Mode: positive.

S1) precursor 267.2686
79.0542:21
81.0701:681 (C6H9+)
83.0857:290 (C6H11+)
85.0651:44 (C5H9O+)
85.1014:547 (C6H13+)
89.9059:25
93.0701:31
95.0856:999 (C7H11+)
97.1013:307 (C7H13+)
98.9844:44
109.1013:488 (C8H13+)
111.1169:110 (C8H15+)
119.0860:34
121.1013:29
123.1170:204 (C9H15+)
135.0803:24
135.1168:27
137.1326:45 (C10H17+)
145.1010:30
147.1173:35
155.1069:27
161.0955:40
185.0694:29
203.1064:37
226.0961:66
249.1128:31
Assignment: Composition C18H35O+; not identified further. Likely class: Fatty Acyls. (p = 1.00). Retention time: 12.1 min.
Ranked candidates for C18H36O2 [M+H-H2O]+: stearic acid, CCCCCCCCCCCCCCCCCC(=O)O: 10%; none of these: 90%

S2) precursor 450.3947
95.0856:29
109.1014:92 (C8H13+)
137.0966:42 (C9H13O+)
154.1229:575 (C9H16NO+)
186.1491:999 (C10H20NO2+)
325.2718:265
418.3694:30
Assignment: Ion C28H52NO3+, likely [M+H]+ of C28H51NO3; structure open. Likely class: Fatty Acyls. (p = 0.99). Retention time: 12.1 min.
Ranked candidates for C28H51NO3 [M+H]+: CCCCCCCCC=CCCCCCCCC(=O)NCC1(CC(=O)OC)CCCCC1 (in silico): 15%; none of these: 85%

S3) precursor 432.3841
81.0701:69 (C6H9+)
83.0858:38
91.0543:76 (C7H7+)
93.0700:999 (C7H9+)
95.0492:29
95.0856:36
97.1013:43 (C7H13+)
98.0965:33
105.0699:65 (C8H9+)
107.0856:39
109.1013:46 (C8H13+)
110.0965:196 (C7H12N+)
111.1168:21
121.1012:26
125.0963:23
133.1013:893 (C10H13+)
135.1169:30
150.1279:147 (C10H16N+)
151.1119:658 (C10H15O+)
168.1384:411 (C10H18NO+)
247.2421:51 (C18H31+)
265.2528:39
282.2793:176 (C18H36NO+)
432.3848:174 (C28H50NO2+ precursor)
Assignment: Ion C28H50NO2+, likely [M+H]+ of C28H49NO2; structure open. (p = 0.77). Retention time: 11.9 min.

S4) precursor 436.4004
81.0702:73 (C6H9+)
83.0858:72 (C6H11+)
85.1014:716 (C6H13+)
87.0446:43 (C4H7O2+)
89.0113:24
89.0598:999
95.0856:165 (C7H11+)
97.1013:149 (C7H13+)
97.1067:26
99.1169:67 (C7H15+)
107.0703:84 (C4H11O3+)
109.1018:35
111.1169:62 (C8H15+)
113.1324:45 (C8H17+)
117.0910:203 (C6H13O2+)
120.0296:32
123.0802:31
133.0860:404
140.1070:197
151.0972:66 (C6H15O4+)
154.1225:35
154.1590:79 (C10H20N+)
172.1333:457 (C9H18NO2+)
172.1696:563 (C10H22NO+)
177.1122:108
195.1229:347 (C8H19O5+)
227.2372:66 (C15H31O+)
268.7521:30
279.1519:32
285.2798:105
350.1253:30
411.9567:39
419.3735:459 (C24H51O5+)
436.3970:179 (C24H54NO5+ precursor)
Assignment: Composition C24H54NO5+; not identified further. Likely class: Organooxygen compounds. (p = 1.00). Retention time: 12.0 min.

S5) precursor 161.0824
79.0294:175 (C4H3N2+)
81.0448:20
93.0449:204 (C5H5N2+)
95.0604:43 (C5H7N2+)
96.0445:38
107.0605:37 (C6H7N2+)
108.0560:23
111.0555:27
119.0605:43 (C7H7N2+)
120.0558:739 (C6H6N3+)
121.0636:876 (C6H7N3+•)
134.0716:132 (C7H8N3+)
138.0664:143
161.0825:999 (C8H9N4+ precursor)
Assignment: Composition C8H9N4+; not identified further. (p = 1.00). Retention time: 12.0 min.

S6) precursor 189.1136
107.0606:891 (C6H7N2+)
108.0686:28
121.0761:26
147.0665:21
148.0870:999 (C8H10N3+)
149.0951:33
162.1027:26
174.0775:29
189.1138:411 (C10H13N4+ precursor)
Assignment: Composition C10H13N4+; not identified further. (p = 0.99). Retention time: 12.1 min.

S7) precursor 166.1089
83.0606:36
107.0606:40 (C6H7N2+)
123.0745:27
124.0871:461 (C6H10N3+)
125.0823:999 (C5H9N4+)
148.0869:32
149.0822:193 (C7H9N4+)
166.1093:267 (C7H12N5+ precursor)
Assignment: Composition C7H12N5+; not identified further. (p = 1.00). Retention time: 12.2 min.

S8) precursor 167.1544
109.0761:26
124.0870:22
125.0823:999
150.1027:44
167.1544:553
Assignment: No confident match or formula. Retention time: 11.9 min.

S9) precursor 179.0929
81.0449:116 (C4H5N2+)
83.0607:31
95.0605:234 (C5H7N2+)
96.0556:52 (C4H6N3+)
97.0397:37
97.0761:61 (C5H9N2+)
109.0758:21
110.0715:51 (C5H8N3+)
111.0554:23
111.0918:34
120.0556:54 (C6H6N3+)
121.0760:36
122.0711:38
124.0871:45 (C6H10N3+)
136.0871:75 (C7H10N3+)
137.0823:999 (C6H9N4+)
138.0664:52 (C6H8N3O+)
138.1026:97
141.0659:31
161.0825:74 (C8H9N4+)
162.1029:70
179.0933:228 (C8H11N4O+ precursor)
Assignment: Composition C8H11N4O+; not identified further. (p = 0.96). Retention time: 12.2 min.

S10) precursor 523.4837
75.9562:54
87.0442:71 (C4H7O2+)
91.0543:52 (C7H7+)
93.0699:899 (C7H9+)
95.0856:64 (C7H11+)
97.1015:55 (C7H13+)
105.0701:78 (C8H9+)
110.0965:136 (C7H12N+)
133.1014:999 (C10H13+)
151.1119:932 (C10H15O+)
168.1385:262 (C10H18NO+)
210.1855:131 (C13H24NO+)
225.0444:108
240.2323:61 (C15H30NO+)
299.0633:75
301.0601:110
310.3110:356 (C20H40NO+)
368.1949:56
381.3321:78
Assignment: Tentative composition C32H63N2O3+. This ion alone may not settle the call. (p = 0.66). Retention time: 12.0 min.

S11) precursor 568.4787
81.0700:55 (C6H9+)
89.0598:111
95.0856:38
129.9509:31
133.0859:82
137.1330:31
161.1322:39
210.1854:999 (C13H24NO+)
210.2054:50
227.2124:223
284.2854:42
341.3055:95
474.4322:44
491.4589:215
Assignment: Composition C30H66NO8+; not identified further. Likely class: Organooxygen compounds. (p = 1.00). Retention time: 12.0 min.

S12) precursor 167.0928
109.0762:24
125.0823:999 (C5H9N4+)
150.1026:47
167.0929:112 (C7H11N4O+ precursor)
Assignment: Ion C7H11N4O+, likely [M+H]+ of C7H10N4O; structure open. Likely class: Organonitrogen compounds. (p = 0.95). Retention time: 11.9 min.
Ranked candidates for C7H10N4O [M+H]+: CC(=O)Nc1nc(C)nc(C)n1 (in silico): 6%; CC(=O)Nc1nnc(C)c(C)n1 (in silico): 5%; N-[6-(methylamino)pyrimidin-4-yl]acetamide, CNc1cc(NC(C)=O)ncn1: 4%; none of these: 85%

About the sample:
Source given for the study: environmental samples
Acquired on: Q Exactive
Preparation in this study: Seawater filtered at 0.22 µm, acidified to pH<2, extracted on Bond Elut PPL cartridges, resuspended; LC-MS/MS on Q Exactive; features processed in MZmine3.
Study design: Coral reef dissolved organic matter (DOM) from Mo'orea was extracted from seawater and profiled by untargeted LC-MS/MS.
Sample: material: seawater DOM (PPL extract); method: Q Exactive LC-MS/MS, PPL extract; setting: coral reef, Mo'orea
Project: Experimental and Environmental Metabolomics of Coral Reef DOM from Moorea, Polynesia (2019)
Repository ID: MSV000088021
